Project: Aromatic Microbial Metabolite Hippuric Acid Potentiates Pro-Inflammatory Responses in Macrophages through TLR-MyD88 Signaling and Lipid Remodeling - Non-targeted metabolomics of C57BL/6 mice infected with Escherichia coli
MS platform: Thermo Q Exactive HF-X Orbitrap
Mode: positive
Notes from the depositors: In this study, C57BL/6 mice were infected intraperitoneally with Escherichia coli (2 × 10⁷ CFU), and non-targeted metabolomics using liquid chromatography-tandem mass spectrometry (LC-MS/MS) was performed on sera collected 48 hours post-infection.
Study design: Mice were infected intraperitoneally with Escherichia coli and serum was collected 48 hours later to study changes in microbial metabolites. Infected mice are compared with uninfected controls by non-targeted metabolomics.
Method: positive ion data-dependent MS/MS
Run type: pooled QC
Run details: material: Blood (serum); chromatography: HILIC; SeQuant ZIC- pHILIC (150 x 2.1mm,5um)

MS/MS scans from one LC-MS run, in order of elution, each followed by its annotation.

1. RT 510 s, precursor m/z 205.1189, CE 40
142.0866 Th / 100 = C7H12NO2+
149.0236 Th / 95
84.0810 Th / 69 = C5H10N+
188.0708 Th / 52
187.1084 Th / 42 = C8H15N2O3+
141.1025 Th / 42 = C7H13N2O+
146.0605 Th / 39
205.1187 Th / 33 = precursor
128.0709 Th / 30 = C6H10NO2+
100.0759 Th / 29 = C5H10NO+
82.0652 Th / 27 = C5H8N+
170.0818 Th / 15 = C8H12NO3+
118.0653 Th / 13
159.1134 Th / 12 = C7H15N2O2+
121.0285 Th / 10
96.9955 Th / 9
144.0809 Th / 9
175.0057 Th / 8
Annotation?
C8H17N2O4+; most likely C8H16N2O4 as [M+H]+. No structure assigned. Likely class: Carboxylic acids and derivatives. (p = 0.98).
Structure candidates for C8H16N2O4 [M+H]+, most likely first: N(6)-acetyl-N(6)-hydroxy-lysine, CC(=O)N(O)CCCCC(N)C(=O)O 0.15 | other 0.85

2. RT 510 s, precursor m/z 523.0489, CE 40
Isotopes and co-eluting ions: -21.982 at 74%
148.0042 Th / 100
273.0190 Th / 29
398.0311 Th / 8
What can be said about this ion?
No confident match or formula.

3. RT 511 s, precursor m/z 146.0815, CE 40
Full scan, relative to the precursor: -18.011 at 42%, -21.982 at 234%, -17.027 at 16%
82.0653 Th / 100 = C5H8N+
123.9645 Th / 86
146.0814 Th / 72 = precursor
100.0756 Th / 57 = C5H10NO+
128.0710 Th / 54 = C6H10NO2+
64.9273 Th / 34
51.0279 Th / 26
Annotation?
Ion formula C6H12NO3+; adduct and structure open. (p = 0.99).
Structure candidates for C6H11NO3 [M+H]+, most likely first: O=C(O)C1CCC(O)CN1 0.14 | O=C(O)C1CC(O)CCN1 0.08 | 1-amino-3-hydroxycyclopentane-1-carboxylic acid, NC1(C(=O)O)CCC(O)C1 0.08 | 1-amino-3-hydroxy-2-methylcyclobutane-1-carboxylic acid, CC1C(O)CC1(N)C(=O)O 0.06 | other 0.64

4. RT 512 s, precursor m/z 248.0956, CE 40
107.0494 Th / 100 = C7H7O+
231.0691 Th / 100 = C10H15O4S+
171.0655 Th / 41 = C8H11O4+
135.0445 Th / 35 = C8H7O2+
79.0544 Th / 35 = C6H7+
248.0954 Th / 26 = precursor
83.0495 Th / 22 = C5H7O+
153.0551 Th / 19 = C8H9O3+
84.0810 Th / 13
111.0445 Th / 12 = C6H7O2+
125.0603 Th / 11 = C7H9O2+
85.0842 Th / 11
95.0492 Th / 8 = C6H7O+
109.0288 Th / 6 = C6H5O2+
231.0428 Th / 5
81.0336 Th / 5 = C5H5O+
81.0699 Th / 5 = C6H9+
225.0435 Th / 4
Best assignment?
Ion formula C10H18NO4S+; adduct and structure open. (p = 0.99)

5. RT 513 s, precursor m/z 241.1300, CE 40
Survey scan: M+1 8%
241.1299 Th / 100 = precursor
109.0763 Th / 54 = C6H9N2+
170.0927 Th / 29 = C7H12N3O2+
126.1028 Th / 20 = C6H12N3+
96.0684 Th / 12
153.0662 Th / 11 = C7H9N2O2+ from *C(Cc1cncn1C)C(=O)O
224.1033 Th / 6 = C10H14N3O3+
197.1405 Th / 5 = C9H17N4O+
124.0872 Th / 5 = C6H10N3+
97.0761 Th / 5 = C5H9N2+ from *Cc1cncn1C
180.1134 Th / 5 = C9H14N3O+
95.0605 Th / 4 = C5H7N2+ from *Cc1cncn1C
168.1133 Th / 4 = C8H14N3O+
150.1029 Th / 3 = C8H12N3+
171.1127 Th / 2
212.1026 Th / 2 = C9H14N3O3+
135.0554 Th / 2 = C7H7N2O+
179.1304 Th / 2 = C9H15N4+
Best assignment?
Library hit: Anserine; C10H16N4O3; [M+H]+; Cn1cncc1CC(N=C(O)CCN)C(=O)O.

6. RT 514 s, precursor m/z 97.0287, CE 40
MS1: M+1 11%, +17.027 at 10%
97.0286 Th / 100 = precursor
69.0337 Th / 16 = C4H5O+
71.0129 Th / 2 = C3H3O2+
What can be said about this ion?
Ion formula C5H5O2+; adduct and structure open. Possibly formed in the source. (p = 1.00)

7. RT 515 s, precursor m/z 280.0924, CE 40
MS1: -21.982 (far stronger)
221.0189 Th / 100 = C5H11NaO6P+ from *CCOP(=O)([O-])OCC(O)CO
280.0925 Th / 97 = precursor
104.1072 Th / 76 = C5H14NO+ choline
150.0272 Th / 21
149.0235 Th / 21
86.0965 Th / 20 = C5H12N+
220.9939 Th / 3
239.1395 Th / 3
57.0701 Th / 3
113.0602 Th / 2
71.0730 Th / 2
Annotation?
[M+Na]+ of C8H20NO6P: Glycero-3-phosphocholine, C[N+](C)(C)CCOP(=O)([O-])OCC(O)CO. Likely class: Glycerophospholipids. (p = 0.95).
Structure candidates for C8H20NO6P [M+Na]+, most likely first: Glycero-3-phosphocholine, C[N+](C)(C)CCOP(=O)([O-])OCC(O)CO 0.95 | other 0.05

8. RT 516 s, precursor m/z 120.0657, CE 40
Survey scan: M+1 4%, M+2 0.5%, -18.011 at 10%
74.0602 Th / 100 = C3H8NO+
56.0499 Th / 55 = C3H6N+
102.0555 Th / 25 = C4H8NO2+
63.0437 Th / 15 = C2H7O2+
57.8882 Th / 15
61.9127 Th / 15
73.8795 Th / 15
101.9986 Th / 14
What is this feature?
Ion formula C4H10NO3+; adduct and structure open. (p = 1.00)

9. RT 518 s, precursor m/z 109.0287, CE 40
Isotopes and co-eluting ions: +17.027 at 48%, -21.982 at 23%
109.0287 Th / 100 = precursor
81.0337 Th / 87 = C5H5O+
67.0545 Th / 86
53.0390 Th / 32 = C4H5+
81.0699 Th / 30
55.0182 Th / 15 = C3H3O+
79.0540 Th / 10
What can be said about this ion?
Ion formula C6H5O2+; adduct and structure open. (p = 1.00).
Structure candidates, most likely first: 5-Hydroxymethyl-2-furancarboxaldehyde, O=Cc1ccc(CO)o1 as [M+H-H2O]+ 0.28 | 1,4-benzoquinone, O=C1C=CC(=O)C=C1 as [M+H]+ 0.04 | other 0.68

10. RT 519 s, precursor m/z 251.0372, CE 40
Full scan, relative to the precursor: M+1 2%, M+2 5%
126.0223 Th / 100 = C2H8NO3S+
108.0117 Th / 9 = C2H6NO2S+
Which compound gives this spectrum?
Ion formula C4H15N2O6S2+; adduct and structure open. (p = 0.96)

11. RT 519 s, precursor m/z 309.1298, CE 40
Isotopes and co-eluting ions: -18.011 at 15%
130.0502 Th / 100 = C5H8NO3+
147.0766 Th / 70 = C5H11N2O3+
84.0446 Th / 45 = C4H6NO+
126.0552 Th / 29 = C6H8NO2+
85.0285 Th / 22 = C4H5O2+
273.1086 Th / 22 = C11H17N2O6+
189.0871 Th / 18 = C7H13N2O4+
97.0286 Th / 17 = C5H5O2+
291.1198 Th / 16 = C11H19N2O7+
225.0873 Th / 16 = C10H13N2O4+
309.1291 Th / 15 = precursor
208.0612 Th / 13 = C10H10NO4+
98.0603 Th / 12 = C5H8NO+
172.0607 Th / 12 = C7H10NO4+
146.0814 Th / 9 = C6H12NO3+
81.0337 Th / 8 = C5H5O+
201.9478 Th / 7
101.0711 Th / 6 = C4H9N2O+
What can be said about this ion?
C11H21N2O8+; most likely C11H20N2O8 as [M+H]+. No structure assigned. Likely class: Carboxylic acids and derivatives. (p = 0.98).
Structure candidates for C11H20N2O8 [M+H]+, most likely first: NC(=O)CCC(NCC1(O)OCC(O)C(O)C1O)C(=O)O 0.12 | NC(=O)CCC(NCC(=O)C(O)C(O)C(O)CO)C(=O)O 0.10 | NC(=O)CCC(NC(C=O)C(O)C(O)C(O)CO)C(=O)O (in silico) 0.09 | NC(=O)CCC(NC1OC(CO)C(O)C(O)C1O)C(=O)O 0.05 | other 0.64

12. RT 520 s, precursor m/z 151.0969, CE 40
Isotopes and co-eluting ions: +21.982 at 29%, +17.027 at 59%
89.0599 Th / 100 = C4H9O2+
93.0701 Th / 13
107.0855 Th / 7
81.0700 Th / 7
133.1017 Th / 6
109.0656 Th / 5
95.0855 Th / 5
73.0648 Th / 4 = C4H9O+
151.0993 Th / 4
109.1015 Th / 4
91.0545 Th / 4
105.0698 Th / 3
123.0812 Th / 3
106.0287 Th / 2
59.0495 Th / 2
60.0457 Th / 2
102.9935 Th / 2
What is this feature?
C6H15O4+; most likely C6H14O4 as [M+H]+. No structure assigned. Likely class: Organooxygen compounds. (p = 1.00).
Structure candidates for C6H14O4 [M+H]+, most likely first: Triethylene glycol, OCCOCCOCCO 0.52 | other 0.48

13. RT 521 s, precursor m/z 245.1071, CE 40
184.0907 Th / 100 = C8H14N3S+
120.0658 Th / 24
245.1103 Th / 21
113.1076 Th / 20 = C6H13N2+
125.0171 Th / 13 = C5H5N2S+
228.0807 Th / 12 = C9H14N3O2S+
74.0602 Th / 10 = C3H8NO+
125.1077 Th / 10 = C7H13N2+
142.0200 Th / 7
60.0811 Th / 7 = C3H10N+
102.0553 Th / 6 = C4H8NO2+
58.0655 Th / 6 = C3H8N+
186.0700 Th / 5 = C7H12N3OS+
201.0938 Th / 5
59.0732 Th / 4
98.0059 Th / 4
204.0566 Th / 4
186.1001 Th / 4
Best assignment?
Ion formula C9H17N4O2S+; adduct and structure open. (p = 0.95)

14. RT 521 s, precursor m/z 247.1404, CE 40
247.1408 Th / 100 = precursor
70.0654 Th / 23 = C4H8N+
188.0922 Th / 23 = C8H14NO4+
175.1194 Th / 23 = C6H15N4O2+
116.0709 Th / 14 = C5H10NO2+
186.0860 Th / 9
115.0870 Th / 9 = C5H11N2O+
84.0809 Th / 8
187.1085 Th / 5 = C8H15N2O3+
142.0865 Th / 5 = C7H12NO2+
112.0871 Th / 5 = C5H10N3+
60.0558 Th / 4
90.0551 Th / 4 = C3H8NO2+
130.0976 Th / 3 = C5H12N3O+
144.1023 Th / 3 = C7H14NO2+
158.0930 Th / 3 = C6H12N3O2+
88.0761 Th / 3 = C4H10NO+
71.0492 Th / 3 = C4H7O+
Which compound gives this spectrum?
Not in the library, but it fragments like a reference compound (CCC(=O)NC(CCCN=C(N)N)C(=O)O) offset by +15.9949 = +O. 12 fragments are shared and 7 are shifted. That gives C9H18N4O4 ([M+H]+). The formula is firmer than the structure.

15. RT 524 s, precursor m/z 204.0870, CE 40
144.0658 Th / 100 = C6H10NO3+
98.0603 Th / 54 = C5H8NO+
116.0707 Th / 13 = C5H10NO2+
85.0285 Th / 10 = C4H5O2+
158.0817 Th / 8 = C7H12NO3+
162.0763 Th / 7 = C6H12NO4+
185.9893 Th / 4
186.0772 Th / 3
84.0445 Th / 3
204.0881 Th / 3 = precursor
149.0234 Th / 2
138.0556 Th / 2
186.0213 Th / 2
140.0710 Th / 2
Which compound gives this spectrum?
C8H14NO5+; most likely C8H13NO5 as [M+H]+. No structure assigned. (p = 0.98).
Structure candidates for C8H13NO5 [M+H]+, most likely first: N2-Acetyl-aminoadipate, CC(=O)NC(CCCC(=O)O)C(=O)O 0.26 | other 0.74

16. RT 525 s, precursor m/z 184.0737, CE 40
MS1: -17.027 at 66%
184.0734 Th / 100 = precursor
86.0966 Th / 51 = C5H12N+
125.0001 Th / 47 = C2H6O4P+
113.1075 Th / 16
60.0811 Th / 8 = C3H10N+
98.9843 Th / 7 = H4O4P+
71.0731 Th / 4
143.0197 Th / 3
58.0654 Th / 3 = C3H8N+
59.0732 Th / 2
161.0300 Th / 2
104.1073 Th / 2
98.0060 Th / 2
101.0084 Th / 2
119.0192 Th / 1
169.0672 Th / 1
Which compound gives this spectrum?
Ion formula C5H15NO4P+; adduct and structure open. (p = 1.00)

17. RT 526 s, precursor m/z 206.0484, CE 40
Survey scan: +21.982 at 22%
142.0325 Th / 100 = C6H8NOS+
206.0485 Th / 49 = precursor
84.0446 Th / 36 = C4H6NO+
85.0286 Th / 26 = C4H5O2+
189.0222 Th / 18 = C7H9O4S+
114.0374 Th / 15 = C5H8NS+
80.0497 Th / 15 = C5H6N+
188.0374 Th / 12 = C7H10NO3S+
58.9953 Th / 11 = C2H3S+
86.9901 Th / 9 = C3H3OS+
105.0008 Th / 8 = C3H5O2S+
122.0269 Th / 8 = C3H8NO2S+
160.0428 Th / 8 = C6H10NO2S+
117.0009 Th / 7 = C4H5O2S+
102.0552 Th / 7 = C4H8NO2+
98.9903 Th / 6 = C4H3OS+
150.0273 Th / 4
83.0131 Th / 4
Which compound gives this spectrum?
C7H12NO4S+; most likely C7H11NO4S as [M+H]+. No structure assigned. Likely class: Carboxylic acids and derivatives. (p = 0.91).
Structure candidates for C7H11NO4S [M+H]+, most likely first: 4-[[(1R)-1-carboxy-2-sulfanylethyl]amino]but-2-enoic acid, O=C(O)C=CCNC(CS)C(=O)O 0.17 | O=C(O)CCC1NC(C(=O)O)CS1 (in silico) 0.13 | 4-[(2R)-2-amino-2-carboxyethyl]sulfanylbut-2-enoic acid, NC(CSCC=CC(=O)O)C(=O)O 0.04 | other 0.66

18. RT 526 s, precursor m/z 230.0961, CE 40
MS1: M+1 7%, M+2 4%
127.0327 Th / 100 = C5H7N2S+
186.1062 Th / 49 = C8H16N3S+
230.0963 Th / 33 = precursor
60.0810 Th / 22 = C3H10N+ protonated trimethylamine
100.0217 Th / 8 = C4H6NS+
69.0574 Th / 8
68.0497 Th / 6 = C4H6N+
86.0060 Th / 3 = C3H4NS+
143.0277 Th / 2 = C5H7N2OS+
Best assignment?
Neutral formula C9H15N3O2S ([M+H]+); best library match Ergothioneine, SMILES C[N+](C)(C)C(Cc1c[nH]c(=S)[nH]1)C(=O)[O-]. Compound class: Organic acids and derivatives > Carboxylic acids and derivatives.

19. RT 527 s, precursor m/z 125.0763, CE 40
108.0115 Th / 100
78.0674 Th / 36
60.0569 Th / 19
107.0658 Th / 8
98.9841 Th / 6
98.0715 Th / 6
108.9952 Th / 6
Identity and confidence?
Unassigned.

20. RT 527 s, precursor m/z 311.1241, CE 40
136.0761 Th / 100 = C8H10NO+ tyrosine immonium
182.0816 Th / 92 = C9H12NO3+
165.0550 Th / 76 = C9H9O3+ from *C(Cc1ccc(O)cc1)C(=O)O
84.0446 Th / 54 = C4H6NO+
123.0443 Th / 43 = C7H7O2+
311.1246 Th / 32 = precursor
119.0494 Th / 26 = C8H7O+
147.0443 Th / 21 = C9H7O2+
202.0869 Th / 13 = C12H12NO2+
130.0502 Th / 12 = C5H8NO3+
91.0545 Th / 11 = C7H7+ benzyl/tropylium
294.0975 Th / 11 = C14H16NO6+
248.0922 Th / 10 = C13H14NO4+
95.0494 Th / 6 = C6H7O+ from *c1ccc(O)cc1
Identity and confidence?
Level 2: Glutamyltyrosine | C14H18N2O6 | [M+H]+ | NC(CCC(O)=NC(Cc1ccc(O)cc1)C(=O)O)C(=O)O. Compound class: Organic acids and derivatives > Carboxylic acids and derivatives.

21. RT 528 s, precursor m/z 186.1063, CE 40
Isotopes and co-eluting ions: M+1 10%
186.1064 Th / 100 = precursor
127.0327 Th / 78 = C5H7N2S+
60.0811 Th / 13 = C3H10N+
100.0218 Th / 5 = C4H6NS+
69.0576 Th / 4
68.0496 Th / 2
86.0062 Th / 2
Best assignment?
Ion formula C8H16N3S+; adduct and structure open. Possibly formed in the source. (p = 1.00)

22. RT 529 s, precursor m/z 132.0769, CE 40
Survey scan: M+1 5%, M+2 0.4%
90.0552 Th / 100 = C3H8NO2+
132.0771 Th / 70 = precursor
87.0555 Th / 4
114.0663 Th / 3
What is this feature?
Ion formula C4H10N3O2+; adduct and structure open. (p = 1.00)

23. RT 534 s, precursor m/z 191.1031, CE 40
128.0709 Th / 100 = C6H10NO2+
70.0653 Th / 75 = C4H8N+
191.1025 Th / 24 = precursor
116.0709 Th / 13 = C5H10NO2+
145.0974 Th / 9 = C6H13N2O2+
150.0274 Th / 6
117.0745 Th / 5
99.0636 Th / 3
98.0599 Th / 2
59.0495 Th / 2
Best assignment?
C7H15N2O4+; most likely C7H14N2O4 as [M+H]+. No structure assigned. Likely class: Carboxylic acids and derivatives. (p = 0.96).
Structure candidates for C7H14N2O4 [M+H]+, most likely first: NC(CCCNC(=O)CO)C(=O)O (in silico) 0.17 | 2-amino-5-(carboxymethylamino)pentanoic acid, NC(CCCNCC(=O)O)C(=O)O 0.06 | other 0.77

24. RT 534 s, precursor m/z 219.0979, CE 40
84.0446 Th / 100 = C4H6NO+
90.0552 Th / 85 = C3H8NO2+
156.0658 Th / 37 = C7H10NO3+
130.0501 Th / 35 = C5H8NO3+
219.0975 Th / 26 = precursor
202.0715 Th / 25 = C8H12NO5+
128.0706 Th / 6 = C6H10NO2+
84.0809 Th / 3 = C5H10N+
56.0497 Th / 3 = C3H6N+
102.0551 Th / 2 = C4H8NO2+ from *CCC(N)C(=O)O
173.0929 Th / 2 = C7H13N2O3+
Identity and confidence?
Gamma-Glutamylalanine, C8H14N2O5, [M+H]+, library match (level 2). SMILES CC(NC(=O)CCC(N)C(=O)O)C(=O)O. (Carboxylic acids and derivatives)

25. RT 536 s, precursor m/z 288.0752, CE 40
126.0223 Th / 100 = C2H8NO3S+
168.0329 Th / 42 = C4H10NO4S+
270.0650 Th / 29 = C8H16NO7S+
252.0540 Th / 28 = C8H14NO6S+
138.0224 Th / 26 = C3H8NO3S+
97.0288 Th / 16 = C5H5O2+
108.0117 Th / 14 = C2H6NO2S+
85.0287 Th / 14
204.0332 Th / 10 = C7H10NO4S+
288.0750 Th / 9 = precursor
234.0435 Th / 6 = C8H12NO5S+
120.0111 Th / 5 = C3H6NO2S+
192.0322 Th / 5 = C6H10NO4S+
127.0389 Th / 4 = C6H7O3+
86.0599 Th / 4
69.0335 Th / 4 = C4H5O+
162.0555 Th / 4
59.0369 Th / 3
What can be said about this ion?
Level 3: related to the [M+H]+ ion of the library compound, O=S(=O)(O)CCNCC(O)C(O)C(O)CO, with +CO (+27.9949 Da). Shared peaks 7, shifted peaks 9. Ion C8H18NO8S+, neutral C8H17NO8S. The formula is firmer than the structure.

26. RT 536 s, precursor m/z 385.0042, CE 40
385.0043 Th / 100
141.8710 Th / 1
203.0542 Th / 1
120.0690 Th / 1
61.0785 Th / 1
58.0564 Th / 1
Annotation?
No confident match or formula.

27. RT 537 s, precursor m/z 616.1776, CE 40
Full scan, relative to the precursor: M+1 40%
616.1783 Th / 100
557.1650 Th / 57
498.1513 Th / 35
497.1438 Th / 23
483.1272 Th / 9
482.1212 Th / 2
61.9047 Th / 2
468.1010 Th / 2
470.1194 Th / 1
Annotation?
Unassigned.

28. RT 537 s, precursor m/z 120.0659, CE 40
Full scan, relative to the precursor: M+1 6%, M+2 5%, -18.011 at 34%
74.0602 Th / 100 = C3H8NO+
56.0498 Th / 28 = C3H6N+
102.0551 Th / 16 = C4H8NO2+
Annotation?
C4H10NO3+; most likely C4H9NO3 as [M+H]+. No structure assigned. Likely class: Carboxylic acids and derivatives. (p = 1.00).
Structure candidates for C4H9NO3 [M+H]+, most likely first: threonine, CC(O)C(N)C(=O)O 0.16 | other 0.84

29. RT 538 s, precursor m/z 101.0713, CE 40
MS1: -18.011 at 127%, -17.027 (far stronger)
84.0446 Th / 100 = C4H6NO+
56.0499 Th / 22 = C3H6N+
55.0545 Th / 9
101.0719 Th / 7 = precursor
59.0607 Th / 7 = C2H7N2+
72.0811 Th / 6
59.0495 Th / 3
Which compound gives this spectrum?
Ion formula C4H9N2O+; adduct and structure open. (p = 1.00)
